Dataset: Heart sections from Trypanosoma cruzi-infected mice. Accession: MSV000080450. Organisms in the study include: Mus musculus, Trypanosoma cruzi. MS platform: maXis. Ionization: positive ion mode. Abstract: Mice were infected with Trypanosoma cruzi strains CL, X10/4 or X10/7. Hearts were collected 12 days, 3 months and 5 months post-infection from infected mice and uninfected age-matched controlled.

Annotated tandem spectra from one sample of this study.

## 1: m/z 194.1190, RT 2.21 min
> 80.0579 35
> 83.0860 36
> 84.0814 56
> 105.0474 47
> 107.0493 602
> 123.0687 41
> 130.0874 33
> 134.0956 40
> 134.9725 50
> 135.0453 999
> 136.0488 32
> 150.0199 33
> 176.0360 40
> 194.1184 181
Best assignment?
Ion formula C11H16NO2+; adduct and structure open.
Structure candidates, most likely first: (4-carboxyphenyl)methyl-trimethylazanium, C[N+](C)(C)Cc1ccc(C(=O)O)cc1 as [M]+ (0.14); 2-phenyl-2-(trimethylazaniumyl)acetate, C[N+](C)(C)C(C(=O)[O-])c1ccccc1 as [M+H]+ (0.03); C[N+](C)(C)CC(=O)c1ccc(O)cc1 as [M]+ (in silico) (0.03); other (0.80)
Peak formulas, by exact mass: 194.1184 C11H16NO2+ precursor; 135.0453 C8H7O2+ (loss of C3H9N); 134.0956 C9H12N+ (loss of C2H4O2); 107.0493 C7H7O+ (loss of C4H9NO); 84.0814 C5H10N+

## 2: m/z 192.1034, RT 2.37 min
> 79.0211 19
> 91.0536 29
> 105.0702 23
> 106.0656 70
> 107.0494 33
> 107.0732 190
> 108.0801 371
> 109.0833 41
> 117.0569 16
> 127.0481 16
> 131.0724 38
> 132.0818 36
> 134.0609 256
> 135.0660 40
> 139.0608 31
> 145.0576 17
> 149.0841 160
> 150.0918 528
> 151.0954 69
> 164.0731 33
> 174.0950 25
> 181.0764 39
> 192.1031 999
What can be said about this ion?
Ion formula C11H14NO2+; adduct and structure open. Likely class: Pyridines and derivatives.
Peak formulas, by exact mass: 192.1031 C11H14NO2+ precursor; 150.0918 C9H12NO+ (loss of C2H2O); 134.0609 C8H8NO+ (loss of C3H6O); 132.0818 C9H10N+ (loss of C2H4O2); 108.0801 C7H10N+ (loss of C4H4O2); 107.0494 C7H7O+ (loss of C4H7NO); 106.0656 C7H8N+ (loss of C4H6O2); 105.0702 C8H9+ (loss of C3H5NO2); 91.0536 C7H7+

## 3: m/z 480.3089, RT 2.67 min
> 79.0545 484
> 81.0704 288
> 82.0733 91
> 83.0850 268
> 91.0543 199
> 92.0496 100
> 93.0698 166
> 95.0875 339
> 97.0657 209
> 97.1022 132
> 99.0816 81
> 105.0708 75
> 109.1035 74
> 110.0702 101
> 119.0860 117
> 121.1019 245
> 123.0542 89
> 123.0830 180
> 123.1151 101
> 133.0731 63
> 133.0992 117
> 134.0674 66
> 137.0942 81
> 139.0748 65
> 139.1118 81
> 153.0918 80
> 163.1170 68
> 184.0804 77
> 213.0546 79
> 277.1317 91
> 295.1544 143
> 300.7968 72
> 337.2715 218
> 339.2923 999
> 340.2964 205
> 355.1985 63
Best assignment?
Fragments are those of a lysophosphatidylethanolamine. Mass fits LPE 18:1, C23H46NO7P, as [M+H]+.
Peak formulas, by exact mass: 339.2923 C21H39O3+; 153.0918 C9H13O2+; 139.1118 C9H15O+; 139.0748 C8H11O2+; 121.1019 C9H13+; 119.0860 C9H11+; 105.0708 C8H9+; 99.0816 C6H11O+; 97.1022 C7H13+; 97.0657 C6H9O+; 93.0698 C7H9+; 92.0496 C6H6N+; 91.0543 C7H7+; 83.0850 C6H11+; 81.0704 C6H9+; 79.0545 C6H7+

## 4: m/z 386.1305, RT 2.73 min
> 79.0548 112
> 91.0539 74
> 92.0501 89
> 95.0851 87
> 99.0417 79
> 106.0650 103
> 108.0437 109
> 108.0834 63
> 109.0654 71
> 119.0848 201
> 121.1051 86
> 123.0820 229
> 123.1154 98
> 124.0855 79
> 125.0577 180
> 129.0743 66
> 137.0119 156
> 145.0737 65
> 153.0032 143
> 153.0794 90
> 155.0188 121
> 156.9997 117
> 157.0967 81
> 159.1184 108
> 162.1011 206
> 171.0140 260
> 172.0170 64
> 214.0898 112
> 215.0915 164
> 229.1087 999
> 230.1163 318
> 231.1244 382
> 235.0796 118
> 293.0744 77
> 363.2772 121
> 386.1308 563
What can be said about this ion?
Likely formula C18H19N5O3S ([M+H]+, ion C18H20N5O3S+).
Peak formulas, by exact mass: 386.1308 C18H20N5O3S+ precursor; 293.0744 C17H13N2OS+ (loss of CH7N3O2); 235.0796 C13H15O2S+; 231.1244 C12H15N4O+; 229.1087 C12H13N4O+; 214.0898 C10H16NO2S+; 159.1184 C12H15+; 157.0967 C7H13N2O2+; 129.0743 C7H13S+; 123.0820 C8H11O+; 119.0848 C9H11+; 109.0654 C7H9O+; 108.0437 C6H6NO+; 106.0650 C7H8N+; 95.0851 C7H11+; 92.0501 C6H6N+; 91.0539 C7H7+; 79.0548 C6H7+

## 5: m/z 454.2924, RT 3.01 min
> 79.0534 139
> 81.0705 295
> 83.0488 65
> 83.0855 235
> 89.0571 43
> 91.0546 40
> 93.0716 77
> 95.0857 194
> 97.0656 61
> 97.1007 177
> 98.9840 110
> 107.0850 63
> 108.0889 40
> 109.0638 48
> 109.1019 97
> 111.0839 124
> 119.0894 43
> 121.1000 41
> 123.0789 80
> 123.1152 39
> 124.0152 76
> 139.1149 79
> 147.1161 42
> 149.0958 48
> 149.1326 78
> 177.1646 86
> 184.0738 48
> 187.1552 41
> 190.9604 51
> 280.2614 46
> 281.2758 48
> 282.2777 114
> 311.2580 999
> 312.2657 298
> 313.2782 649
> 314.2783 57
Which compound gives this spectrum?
Fragments are those of a lysophosphatidylethanolamine. Mass fits LPE 16:0, C21H44NO7P, as [M+H]+. The spectrum gives chain length, not branching or attachment site.
Peak formulas, by exact mass: 311.2580 C19H35O3+; 282.2777 C18H36NO+; 177.1646 C13H21+; 149.1326 C11H17+; 149.0958 C10H13O+; 147.1161 C11H15+; 124.0152 C2H7NO3P+; 121.1000 C9H13+; 109.1019 C8H13+; 109.0638 C7H9O+; 107.0850 C8H11+; 98.9840 H4O4P+; 97.1007 C7H13+; 97.0656 C6H9O+; 95.0857 C7H11+; 93.0716 C7H9+; 91.0546 C7H7+; 83.0855 C6H11+; 83.0488 C5H7O+; 81.0705 C6H9+; 79.0534 C6H7+

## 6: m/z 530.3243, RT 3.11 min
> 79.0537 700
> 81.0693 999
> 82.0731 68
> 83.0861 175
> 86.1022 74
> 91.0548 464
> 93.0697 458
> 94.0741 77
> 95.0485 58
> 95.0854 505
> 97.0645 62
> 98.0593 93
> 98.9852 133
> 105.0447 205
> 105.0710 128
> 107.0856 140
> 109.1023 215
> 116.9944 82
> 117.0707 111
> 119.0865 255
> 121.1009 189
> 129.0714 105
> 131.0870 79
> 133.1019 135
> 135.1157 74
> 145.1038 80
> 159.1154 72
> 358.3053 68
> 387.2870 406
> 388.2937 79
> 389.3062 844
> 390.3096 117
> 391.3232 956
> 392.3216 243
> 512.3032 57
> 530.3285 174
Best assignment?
Ion formula C27H49NO7P+; adduct and structure open. Likely class: Glycerophospholipids.
Peak formulas, by exact mass: 530.3285 C27H49NO7P+ precursor; 391.3232 C25H43O3+; 389.3062 C25H41O3+; 387.2870 C25H39O3+; 133.1019 C10H13+; 131.0870 C10H11+; 129.0714 C10H9+; 121.1009 C9H13+; 119.0865 C9H11+; 117.0707 C9H9+; 109.1023 C8H13+; 107.0856 C8H11+; 105.0710 C8H9+; 98.9852 H4O4P+; 98.0593 C5H8NO+; 97.0645 C6H9O+; 95.0854 C7H11+; 95.0485 C6H7O+; 93.0697 C7H9+; 91.0548 C7H7+; 83.0861 C6H11+; 81.0693 C6H9+; 79.0537 C6H7+

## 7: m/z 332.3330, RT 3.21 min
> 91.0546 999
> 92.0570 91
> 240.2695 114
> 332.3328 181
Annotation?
[M]+ of C23H42N: Benzyl-dimethyl-tetradecylammonium, CCCCCCCCCCCCCC[N+](C)(C)Cc1ccccc1, or an isomer much like it. Likely class: Benzene and substituted derivatives.
Structure candidates for C23H42N [M]+, most likely first: Benzyl-dimethyl-tetradecylammonium, CCCCCCCCCCCCCC[N+](C)(C)Cc1ccccc1 (0.97); other (0.03)
Peak formulas, by exact mass: 332.3328 C23H42N+ precursor; 240.2695 C16H34N+ (loss of C7H8); 91.0546 C7H7+

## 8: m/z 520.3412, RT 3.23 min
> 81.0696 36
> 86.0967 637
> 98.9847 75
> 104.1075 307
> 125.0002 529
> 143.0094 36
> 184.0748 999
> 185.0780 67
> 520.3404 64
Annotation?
lysophosphatidylcholine; LPC 18:2; C26H50NO7P; [M+H]+.
Peak formulas, by exact mass: 520.3404 C26H51NO7P+ precursor; 104.1075 C5H14NO+; 98.9847 H4O4P+; 86.0967 C5H12N+

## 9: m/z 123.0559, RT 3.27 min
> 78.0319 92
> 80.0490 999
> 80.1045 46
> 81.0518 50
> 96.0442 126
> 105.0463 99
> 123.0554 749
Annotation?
Best structure, with high confidence: Nicotinamide, NC(=O)c1cccnc1 (C6H6N2O, [M+H]+). Likely class: Pyridines and derivatives.
Structure candidates for C6H6N2O [M+H]+, most likely first: Nicotinamide, NC(=O)c1cccnc1 (0.90); other (0.10)
Peak formulas, by exact mass: 123.0554 C6H7N2O+ precursor; 105.0463 C6H5N2+ (loss of H2O); 96.0442 C5H6NO+ (loss of HCN); 80.0490 C5H6N+ (loss of HNCO)

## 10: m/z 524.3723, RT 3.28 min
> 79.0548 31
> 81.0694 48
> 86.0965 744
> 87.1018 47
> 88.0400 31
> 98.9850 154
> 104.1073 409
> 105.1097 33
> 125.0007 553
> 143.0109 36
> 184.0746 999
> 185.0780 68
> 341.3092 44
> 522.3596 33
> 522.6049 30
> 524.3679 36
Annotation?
LPC 18:0, C26H54NO7P, [M+H]+; lysophosphatidylcholine by its class-specific fragments.
Peak formulas, by exact mass: 524.3679 C26H55NO7P+ precursor; 104.1073 C5H14NO+; 98.9850 H4O4P+; 86.0965 C5H12N+; 81.0694 C6H9+

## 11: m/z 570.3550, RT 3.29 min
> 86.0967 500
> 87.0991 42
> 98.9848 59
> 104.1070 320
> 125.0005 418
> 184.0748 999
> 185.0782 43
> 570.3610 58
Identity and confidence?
LPC 22:5, C30H52NO7P, [M+H]+; lysophosphatidylcholine by its class-specific fragments. The chain is known only by its carbons and double bonds.
Peak formulas, by exact mass: 570.3610 C30H53NO7P+ precursor; 104.1070 C5H14NO+; 98.9848 H4O4P+; 86.0967 C5H12N+

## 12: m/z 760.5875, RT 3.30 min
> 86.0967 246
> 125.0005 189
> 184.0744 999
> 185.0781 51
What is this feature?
[M+H]+ of PC 34:1, C42H82NO8P (rule-based lipid annotation).
Peak formulas, by exact mass: 86.0967 C5H12N+

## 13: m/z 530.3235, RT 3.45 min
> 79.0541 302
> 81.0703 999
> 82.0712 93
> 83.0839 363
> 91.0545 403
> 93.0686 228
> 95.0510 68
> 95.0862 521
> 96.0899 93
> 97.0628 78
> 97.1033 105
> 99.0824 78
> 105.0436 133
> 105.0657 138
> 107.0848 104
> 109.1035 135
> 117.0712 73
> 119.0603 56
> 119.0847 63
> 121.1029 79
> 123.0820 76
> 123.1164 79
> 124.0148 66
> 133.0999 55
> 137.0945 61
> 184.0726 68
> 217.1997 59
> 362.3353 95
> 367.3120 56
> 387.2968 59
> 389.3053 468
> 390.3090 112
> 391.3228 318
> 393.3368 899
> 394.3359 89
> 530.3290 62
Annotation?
Ion formula C27H49NO7P+; adduct and structure open. Likely class: Glycerophospholipids.
Peak formulas, by exact mass: 530.3290 C27H49NO7P+ precursor; 393.3368 C25H45O3+; 391.3228 C25H43O3+; 389.3053 C25H41O3+; 124.0148 C2H7NO3P+; 123.1164 C9H15+; 123.0820 C8H11O+; 121.1029 C9H13+; 119.0847 C9H11+; 117.0712 C9H9+; 107.0848 C8H11+; 95.0862 C7H11+; 91.0545 C7H7+; 81.0703 C6H9+; 79.0541 C6H7+

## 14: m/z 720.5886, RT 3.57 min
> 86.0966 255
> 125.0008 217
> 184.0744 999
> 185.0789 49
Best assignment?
ether phosphatidylcholine; PC O-32:0; C40H82NO7P; [M+H]+.
Peak formulas, by exact mass: 86.0966 C5H12N+

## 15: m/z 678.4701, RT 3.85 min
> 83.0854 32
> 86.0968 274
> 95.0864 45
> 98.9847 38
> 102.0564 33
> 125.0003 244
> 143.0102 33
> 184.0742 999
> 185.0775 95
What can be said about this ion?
Ion formula C35H69NO9P+; adduct and structure open. Likely class: Glycerophospholipids.
Peak formulas, by exact mass: 95.0864 C7H11+; 86.0968 C5H12N+

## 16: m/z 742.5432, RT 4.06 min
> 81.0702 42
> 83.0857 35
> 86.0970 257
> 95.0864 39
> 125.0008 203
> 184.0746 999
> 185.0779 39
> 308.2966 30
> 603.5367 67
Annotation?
The ion is best explained as C41H77NO8P+.
Peak formulas, by exact mass: 603.5367 C39H71O4+; 86.0970 C5H12N+; 81.0702 C6H9+

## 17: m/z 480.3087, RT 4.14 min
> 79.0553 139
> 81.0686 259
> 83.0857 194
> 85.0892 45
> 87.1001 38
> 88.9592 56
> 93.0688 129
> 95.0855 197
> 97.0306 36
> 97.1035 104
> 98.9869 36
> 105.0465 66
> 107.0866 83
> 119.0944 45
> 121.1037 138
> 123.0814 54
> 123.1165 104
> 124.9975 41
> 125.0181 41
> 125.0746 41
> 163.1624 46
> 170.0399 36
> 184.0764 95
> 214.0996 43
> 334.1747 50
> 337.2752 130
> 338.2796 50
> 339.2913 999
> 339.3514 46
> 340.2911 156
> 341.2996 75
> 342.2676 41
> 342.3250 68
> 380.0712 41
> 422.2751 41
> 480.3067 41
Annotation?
Ion formula C23H47NO7P+; adduct and structure open.
Peak formulas, by exact mass: 480.3067 C23H47NO7P+ precursor; 342.2676 C19H36NO4+; 339.2913 C21H39O3+; 337.2752 C21H37O3+; 123.1165 C9H15+; 123.0814 C8H11O+; 107.0866 C8H11+; 95.0855 C7H11+; 93.0688 C7H9+; 83.0857 C6H11+; 81.0686 C6H9+; 79.0553 C6H7+

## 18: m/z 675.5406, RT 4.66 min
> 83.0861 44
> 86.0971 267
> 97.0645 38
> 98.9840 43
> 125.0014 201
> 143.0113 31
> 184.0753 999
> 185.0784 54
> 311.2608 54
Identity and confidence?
Level 3: SM 32:1;O2 | C37H75N2O6P | [M+H]+.
Peak formulas, by exact mass: 98.9840 H4O4P+; 86.0971 C5H12N+; 83.0861 C6H11+
